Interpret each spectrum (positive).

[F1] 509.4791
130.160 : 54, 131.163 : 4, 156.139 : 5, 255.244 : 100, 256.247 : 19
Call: Fragments: 255.244 C15H31N2O+, 156.139 C9H18NO+, 130.160 C8H20N+. The ion is C30H61N4O2+. Retention 568 s.

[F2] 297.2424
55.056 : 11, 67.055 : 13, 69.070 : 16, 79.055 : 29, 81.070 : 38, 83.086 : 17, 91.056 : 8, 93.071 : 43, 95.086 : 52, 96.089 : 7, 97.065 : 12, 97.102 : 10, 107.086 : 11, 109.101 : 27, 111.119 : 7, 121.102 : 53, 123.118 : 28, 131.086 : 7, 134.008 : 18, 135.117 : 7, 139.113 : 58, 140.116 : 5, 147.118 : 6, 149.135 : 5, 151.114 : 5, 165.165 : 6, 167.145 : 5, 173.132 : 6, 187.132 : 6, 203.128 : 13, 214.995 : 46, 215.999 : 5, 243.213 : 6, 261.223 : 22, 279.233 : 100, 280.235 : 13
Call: Fragment formulas: 279.233 C18H31O2+, 139.113 C9H15O+, 121.102 C9H13+, 95.086 C7H11+, 93.071 C7H9+, 81.070 C6H9+. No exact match. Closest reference: FA 18:2;O3 ([M+H-2H2O]+ 293.2111), shifted by +4.0313 (+H4). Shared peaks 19, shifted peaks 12. That gives C18H33O3+. The formula is firmer than the structure. Retention 534 s.

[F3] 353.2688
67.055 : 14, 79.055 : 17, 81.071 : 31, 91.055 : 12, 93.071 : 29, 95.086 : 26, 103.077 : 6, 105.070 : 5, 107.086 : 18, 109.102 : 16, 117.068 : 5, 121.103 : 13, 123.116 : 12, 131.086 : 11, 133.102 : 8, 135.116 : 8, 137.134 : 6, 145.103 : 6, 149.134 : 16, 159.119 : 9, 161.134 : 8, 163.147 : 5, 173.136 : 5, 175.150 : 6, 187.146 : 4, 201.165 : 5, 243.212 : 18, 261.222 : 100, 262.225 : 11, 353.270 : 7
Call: Fragment formulas: 261.222 C18H29O+, 81.071 C6H9+. The ion is C21H37O4+. Likely class: Fatty Acyls. Retention 572 s.

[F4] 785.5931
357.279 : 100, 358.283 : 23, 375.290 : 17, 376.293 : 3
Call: Assigned ions: 375.290 C24H39O3+, 357.279 C24H37O2+. The ion is C48H81O8+. Retention 541 s.
Candidates for C24H40O4 [2M+H]+, with the chance of each: 0.30 ChenoDeoxyCholic acid, CC(CCC(=O)O)C1CCC2C3C(O)CC4CC(O)CCC4(C)C3CCC12C | 0.06 Hyodeoxycholic acid, CC(CCC(=O)O)C1CCC2C3CC(O)C4CC(O)CCC4(C)C3CCC12C | 0.64 not listed

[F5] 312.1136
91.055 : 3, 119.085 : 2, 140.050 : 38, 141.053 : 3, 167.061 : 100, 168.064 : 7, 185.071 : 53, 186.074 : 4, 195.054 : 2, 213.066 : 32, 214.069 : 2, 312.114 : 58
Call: Fragments: 185.071 C11H9N2O+, 167.061 C11H7N2+. Likely formula C20H13N3O ([M+H]+, ion C20H14N3O+). Retention 527 s.
Candidates for C20H13N3O [M+H]+, with the chance of each: 0.50 (1H-Indol-3-yl)(9H-pyrido[3,4-b]indol-1-yl)methanone, O=C(c1c[nH]c2ccccc12)c1nccc2c1[nH]c1ccccc12 | 0.12 Marinoquinoline F, O=C(c1c[nH]c2ccccc12)c1nc2ccccc2c2cc[nH]c12 | 0.38 not listed

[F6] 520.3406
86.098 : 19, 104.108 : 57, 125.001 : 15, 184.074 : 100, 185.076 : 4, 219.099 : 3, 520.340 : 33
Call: Assigned ions: 184.074 C5H15NO4P+, 104.108 C5H14NO+. Fragments are those of a lysophosphatidylcholine. Mass fits LPC 18:2, C26H50NO7P, as [M+H]+. Retention 570 s.

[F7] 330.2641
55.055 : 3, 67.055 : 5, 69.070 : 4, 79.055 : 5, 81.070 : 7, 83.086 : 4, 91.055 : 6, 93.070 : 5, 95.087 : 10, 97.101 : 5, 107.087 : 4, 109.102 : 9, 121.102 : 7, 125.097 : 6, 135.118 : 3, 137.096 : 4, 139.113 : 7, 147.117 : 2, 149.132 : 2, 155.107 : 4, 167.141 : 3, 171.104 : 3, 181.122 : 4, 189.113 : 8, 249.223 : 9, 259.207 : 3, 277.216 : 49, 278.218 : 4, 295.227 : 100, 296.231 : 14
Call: Assigned ions: 295.227 C18H31O3+, 277.216 C18H29O2+, 249.223 C17H29O+, 189.113 C9H17O4+, 109.102 C8H13+, 95.087 C7H11+. Likely formula C18H32O4 ([M+NH4]+, ion C18H36NO4+). Retention 572 s.
Candidates for C18H32O4 [M+NH4]+, with the chance of each: 0.32 10,13-dioxooctadecanoic acid, CCCCCC(=O)CCC(=O)CCCCCCCCC(=O)O | 0.06 CCCCCC1OC1CC1OC1CCCCCCCC(=O)O | 0.62 not listed

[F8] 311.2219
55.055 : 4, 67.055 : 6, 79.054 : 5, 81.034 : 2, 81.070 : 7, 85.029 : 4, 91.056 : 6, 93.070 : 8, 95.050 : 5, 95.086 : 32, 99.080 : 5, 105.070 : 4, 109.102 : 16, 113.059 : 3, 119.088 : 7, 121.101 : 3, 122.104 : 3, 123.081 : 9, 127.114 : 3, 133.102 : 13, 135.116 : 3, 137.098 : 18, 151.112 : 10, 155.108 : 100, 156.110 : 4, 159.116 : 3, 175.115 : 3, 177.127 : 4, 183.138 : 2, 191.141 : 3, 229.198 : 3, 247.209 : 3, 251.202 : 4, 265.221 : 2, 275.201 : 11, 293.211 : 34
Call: Main product ions: 293.211 C18H29O3+, 275.201 C18H27O2+, 155.108 C9H15O2+, 133.102 C10H13+, 109.102 C8H13+, 95.086 C7H11+. The ion is C18H31O4+. Retention 538 s.

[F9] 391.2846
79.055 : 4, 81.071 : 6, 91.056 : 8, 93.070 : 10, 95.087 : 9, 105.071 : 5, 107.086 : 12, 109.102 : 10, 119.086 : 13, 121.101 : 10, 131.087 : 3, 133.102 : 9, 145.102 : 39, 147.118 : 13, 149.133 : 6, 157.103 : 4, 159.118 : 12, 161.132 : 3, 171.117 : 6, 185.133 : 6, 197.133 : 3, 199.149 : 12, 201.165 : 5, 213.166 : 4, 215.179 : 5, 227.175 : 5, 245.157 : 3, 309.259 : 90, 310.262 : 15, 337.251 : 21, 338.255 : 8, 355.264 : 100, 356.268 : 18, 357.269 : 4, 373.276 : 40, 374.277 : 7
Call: Main product ions: 355.264 C24H35O2+, 309.259 C23H33+. Putatively 12-Ketolithocholic acid (C24H38O4, [M+H]+): CC(CCC(=O)O)C1CCC2C3CCC4CC(O)CCC4(C)C3CC(=O)C12C. Retention 522 s.

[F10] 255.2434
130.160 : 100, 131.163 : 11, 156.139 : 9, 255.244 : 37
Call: Fragments: 156.139 C9H18NO+, 130.160 C8H20N+. Likely formula C15H30N2O ([M+H]+, ion C15H31N2O+). Likely class: Organic carbonic acids and derivatives. Retention 567 s.
Candidates for C15H30N2O [M+H]+, with the chance of each: 0.32 1,1-dibutyl-3-cyclohexylurea, CCCCN(CCCC)C(=O)NC1CCCCC1 | 0.17 3-cyclohexyl-1,1-bis(2-methylpropyl)urea, CC(C)CN(CC(C)C)C(=O)NC1CCCCC1 | 0.51 not listed

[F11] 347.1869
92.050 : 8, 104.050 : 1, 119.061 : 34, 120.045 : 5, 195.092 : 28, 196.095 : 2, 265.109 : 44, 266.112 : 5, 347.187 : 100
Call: Assigned ions: 265.109 C15H13N4O+, 195.092 C13H11N2+, 119.061 C7H7N2+, 92.050 C6H6N+. Likely formula C21H22N4O ([M+H]+, ion C21H23N4O+). Retention 564 s.

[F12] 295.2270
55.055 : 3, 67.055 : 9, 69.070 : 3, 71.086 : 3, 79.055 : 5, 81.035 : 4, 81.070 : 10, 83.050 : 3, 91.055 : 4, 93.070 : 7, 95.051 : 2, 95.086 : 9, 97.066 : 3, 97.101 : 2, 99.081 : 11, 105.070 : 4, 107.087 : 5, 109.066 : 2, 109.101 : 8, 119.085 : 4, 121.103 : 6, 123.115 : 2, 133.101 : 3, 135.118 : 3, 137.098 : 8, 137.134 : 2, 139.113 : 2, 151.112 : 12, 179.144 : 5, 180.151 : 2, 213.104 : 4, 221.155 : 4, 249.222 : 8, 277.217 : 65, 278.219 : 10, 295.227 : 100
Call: Assigned ions: 277.217 C18H29O2+, 151.112 C10H15O+. The ion is C18H31O3+. Likely class: Fatty Acyls. Retention 550 s.

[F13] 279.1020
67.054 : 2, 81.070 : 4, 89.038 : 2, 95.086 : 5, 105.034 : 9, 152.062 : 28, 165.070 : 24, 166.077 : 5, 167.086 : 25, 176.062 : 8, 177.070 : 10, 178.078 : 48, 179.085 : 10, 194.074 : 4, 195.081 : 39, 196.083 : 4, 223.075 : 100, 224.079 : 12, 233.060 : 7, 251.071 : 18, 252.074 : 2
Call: Main product ions: 223.075 C15H11O2+, 195.081 C14H11O+, 167.086 C13H11+. The ion is C18H15O3+. Retention 566 s.

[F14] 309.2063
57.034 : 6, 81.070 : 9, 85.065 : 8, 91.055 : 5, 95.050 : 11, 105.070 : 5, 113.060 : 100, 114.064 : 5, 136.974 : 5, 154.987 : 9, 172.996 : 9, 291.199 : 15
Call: Assigned ions: 113.060 C6H9O2+, 95.050 C6H7O+, 91.055 C7H7+, 85.065 C5H9O+, 81.070 C6H9+, 57.034 C3H5O+. The ion is C18H29O4+. Retention 518 s.

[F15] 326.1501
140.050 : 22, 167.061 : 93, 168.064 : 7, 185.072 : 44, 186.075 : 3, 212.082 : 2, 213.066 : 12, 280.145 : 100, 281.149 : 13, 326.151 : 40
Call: Assigned ions: 280.145 C17H18N3O+, 213.066 C12H9N2O2+, 185.072 C11H9N2O+, 167.061 C11H7N2+, 140.050 C10H6N+. Likely formula C18H19N3O3 ([M+H]+, ion C18H20N3O3+). Retention 534 s.
Candidates for C18H19N3O3 [M+H]+, with the chance of each: 0.12 CCC(C)C(NC(=O)c1cc2c(cn1)[nH]c1ccccc12)C(=O)O | 0.09 CCC(C)C(NC(=O)c1nccc2c1[nH]c1ccccc12)C(=O)O (in silico) | 0.05 CC(C)CC(NC(=O)c1cc2c(cn1)[nH]c1ccccc12)C(=O)O | 0.74 not listed

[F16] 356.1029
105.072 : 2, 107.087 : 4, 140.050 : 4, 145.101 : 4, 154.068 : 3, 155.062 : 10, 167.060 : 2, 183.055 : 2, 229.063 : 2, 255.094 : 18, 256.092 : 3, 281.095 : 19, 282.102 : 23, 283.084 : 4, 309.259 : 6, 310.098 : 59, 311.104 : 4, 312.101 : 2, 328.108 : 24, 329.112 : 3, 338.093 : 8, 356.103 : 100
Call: Likely formula C21H13N3O3 ([M+H]+, ion C21H14N3O3+). Retention 523 s.
Candidates for C21H13N3O3 [M+H]+, with the chance of each: 0.33 O=C(O)c1cc2c([nH]c3ccccc32)c(=O)c(-c2c[nH]c3ccccc23)n1 | 0.04 Pityriacitrin B, O=C(O)c1cc2c([nH]c3ccccc32)c(C(=O)c2c[nH]c3ccccc23)n1 | 0.63 not listed

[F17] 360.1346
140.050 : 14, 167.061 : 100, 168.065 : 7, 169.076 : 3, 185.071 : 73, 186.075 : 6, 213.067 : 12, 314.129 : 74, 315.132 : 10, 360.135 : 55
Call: Fragments: 314.129 C20H16N3O+, 185.071 C11H9N2O+, 167.061 C11H7N2+, 140.050 C10H6N+. The ion is C21H18N3O3+. Likely class: Carboxylic acids and derivatives. Retention 530 s.

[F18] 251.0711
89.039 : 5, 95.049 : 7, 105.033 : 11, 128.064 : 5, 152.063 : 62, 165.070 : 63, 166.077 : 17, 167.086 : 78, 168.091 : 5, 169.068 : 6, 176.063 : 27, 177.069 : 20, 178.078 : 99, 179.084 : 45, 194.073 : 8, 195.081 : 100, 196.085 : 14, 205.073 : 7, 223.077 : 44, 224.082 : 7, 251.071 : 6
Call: Fragment formulas: 195.081 C14H11O+, 167.086 C13H11+, 165.070 C13H9+. Likely formula C16H10O3 ([M+H]+, ion C16H11O3+). Retention 565 s.
Candidates for C16H10O3 [M+H]+, with the chance of each: 0.12 2-oxo-3-phenylchromene-6-carbaldehyde, O=Cc1ccc2oc(=O)c(-c3ccccc3)cc2c1 | 0.07 2-oxo-3-phenylchromene-7-carbaldehyde, O=Cc1ccc2cc(-c3ccccc3)c(=O)oc2c1 | 0.06 4-(2-oxochromen-3-yl)benzaldehyde, O=Cc1ccc(-c2cc3ccccc3oc2=O)cc1 | 0.05 2-oxo-3-phenylchromene-4-carbaldehyde, O=Cc1c(-c2ccccc2)c(=O)oc2ccccc12 | 0.04 2,3-Diphenylmaleic anhydride, O=C1OC(=O)C(c2ccccc2)=C1c1ccccc1 | 0.66 not listed

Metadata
Acquired on: ESI-qQTOF Impact II
Study design: Streptomyces sp. BRA-346 produces epoxyketone peptide proteasome inhibitors at low yield. The epn/tmc gene cluster was cloned into the host Streptomyces coelicolor M1146, and extracts of the wild type, the recombinant and the host were compared by LC-MS/MS molecular networking.
Preparation in this study: Ethyl acetate extraction of 100 ml cultures, resuspended in DMSO; UPLC BEH C18 with water/acetonitrile gradient, Bruker Impact II qTOF, positive mode, data-dependent MS/MS.
Run type: medium control
Medium: A1 medium
Extract: ethyl acetate crude extract
Method: positive mode LC-MS/MS
Project: Streptomyces sp. BRA-346 HeterologousExpression
